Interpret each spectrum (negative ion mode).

{"title": 1, "precursorMz": 117.0191, "z": "1-", "m_z": [59.0136, 71.0499, 73.0294, 73.0829, 74.0248, 99.0087, 117.0191], "relInt": [6.4, 3.8, 100.0, 2.2, 3.3, 12.6, 82.0], "assignment": ["C2H3O2-", "", "C3H5O2-", "", "", "C4H3O3-", "C4H5O4- precursor"]}
Annotation: Composition C4H5O4-; not identified further. (p = 1.00). Elutes at 171 s. CE 30.

{"title": 2, "precursorMz": 115.0398, "z": "1-", "m_z": [59.0139, 70.8926, 71.0503, 74.0250, 115.0399], "relInt": [11.9, 8.7, 33.7, 20.2, 100.0], "assignment": ["C2H3O2-", "", "C4H7O-", "", "C5H7O3- precursor"]}
Annotation: C5H7O3-; most likely C5H8O3 as [M-H]-. No structure assigned. (p = 0.98). Elutes at 170 s. CE 30.
Possible structures for C5H8O3 [M-H]- (probability): 5-oxopentanoate, O=CCCCC(=O)O: 0.21 | 3-hydroxypent-3-enoic acid, CC=C(O)CC(=O)O: 0.09 | 4-hydroxypent-2-enoic acid, CC(O)C=CC(=O)O: 0.03 | something else: 0.67

{"title": 3, "precursorMz": 89.0242, "z": "1-", "m_z": [41.0033, 43.0189, 59.0138, 60.9930, 71.0139, 89.0242], "relInt": [1.3, 13.9, 1.9, 2.2, 0.9, 100.0], "assignment": ["C2HO-", "C2H3O-", "C2H3O2-", "CHO3-", "C3H3O2-", "C3H5O3- precursor"]}
Annotation: Composition C3H5O3-; not identified further. (p = 1.00). Elutes at 175 s. CE 30.

{"title": 4, "precursorMz": 229.1554, "z": "1-", "m_z": [116.0714, 122.8665, 185.1662, 197.7934, 229.1554], "relInt": [21.5, 2.6, 29.5, 2.4, 100.0], "assignment": ["C5H10NO2-", "", "C10H21N2O-", "", "C11H21N2O3- precursor"]}
Annotation: C11H21N2O3-; most likely C11H22N2O3 as [M-H]-. No structure assigned. Likely class: Carboxylic acids and derivatives. (p = 0.91). Elutes at 171 s. CE 30.
Possible structures for C11H22N2O3 [M-H]- (probability): Leucylvaline, CC(C)CC(N)C(=O)NC(C(=O)O)C(C)C: 0.30 | H-Ile-Val-OH, CCC(C)C(N)C(=O)NC(C(=O)O)C(C)C: 0.09 | CC(C)N(CC(=O)O)C(=O)NCC(C)(C)C: 0.04 | something else: 0.57

{"title": 5, "precursorMz": 87.0086, "z": "1-", "m_z": [41.0032, 43.0189, 44.0141, 59.0136, 87.0086], "relInt": [1.6, 5.5, 0.6, 0.8, 100.0], "assignment": ["C2HO-", "C2H3O-", "", "C2H3O2-", "C3H3O3- precursor"]}
Annotation: Composition C3H3O3-; not identified further. Possibly formed in the source. (p = 1.00). Elutes at 173 s. CE 30.

{"title": 6, "precursorMz": 129.0191, "z": "1-", "m_z": [44.9981, 45.9483, 57.0344, 59.0140, 73.0294, 81.0594, 85.0294, 88.0405, 101.0241, 129.0193], "relInt": [9.1, 3.1, 7.5, 3.3, 3.2, 3.0, 100.0, 4.9, 11.5, 57.3], "assignment": ["CHO2-", "", "C3H5O-", "", "", "", "C4H5O2-", "", "C4H5O3-", "C5H5O4- precursor"]}
Annotation: C5H5O4-; most likely C5H6O4 as [M-H]-. No structure assigned. (p = 0.97). Elutes at 171 s. CE 30.
Possible structures for C5H6O4 [M-H]- (probability): Citraconic acid, CC(=CC(=O)O)C(=O)O: 0.34 | 2-methyl-3,4-dioxobutanoic acid, CC(C(=O)O)C(=O)C=O: 0.07 | O=C1CCC(C(=O)O)O1: 0.04 | 2,5-dioxopentanoic acid, O=CCCC(=O)C(=O)O: 0.04 | something else: 0.51

{"title": 7, "precursorMz": 230.9965, "z": "1-", "m_z": [116.0710, 141.9359, 157.9305, 186.1693, 186.9336, 196.2520, 215.9730, 230.9964], "relInt": [4.8, 4.6, 5.1, 3.7, 4.1, 3.7, 31.5, 100.0], "assignment": ["", "", "", "", "", "", "C7H4O6S-•", "C8H7O6S- precursor"]}
Annotation: C8H7O6S-; most likely C8H8O6S as [M-H]-. No structure assigned. (p = 0.97). Elutes at 174 s. CE 30.
Possible structures for C8H8O6S [M-H]- (probability): 5-formyl-2-hydroxy-3-methoxybenzenesulfonic acid, COc1cc(C=O)cc(S(=O)(=O)O)c1O: 0.18 | 3-formyl-4-hydroxy-5-methoxybenzenesulfonic acid, COc1cc(S(=O)(=O)O)cc(C=O)c1O: 0.04 | something else: 0.78

{"title": 8, "precursorMz": 89.0243, "z": "1-", "m_z": [41.0033, 43.0189, 59.0138, 60.9930, 71.0138, 89.0243], "relInt": [1.8, 14.8, 1.6, 3.1, 0.6, 100.0], "assignment": ["C2HO-", "C2H3O-", "C2H3O2-", "CHO3-", "C3H3O2-", "C3H5O3- precursor"]}
Annotation: Composition C3H5O3-; not identified further. (p = 1.00). Elutes at 171 s. CE 30.

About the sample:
Organism: Mus musculus
Instrument: Thermo Orbitrap Exploris 120
Material: ileal contents
Strain: C57BL/6J
Extract: 80% methanol-water
Dose: 0 mg/kg
Time: 8 weeks
Treatment: saline control (gavage)
Dataset: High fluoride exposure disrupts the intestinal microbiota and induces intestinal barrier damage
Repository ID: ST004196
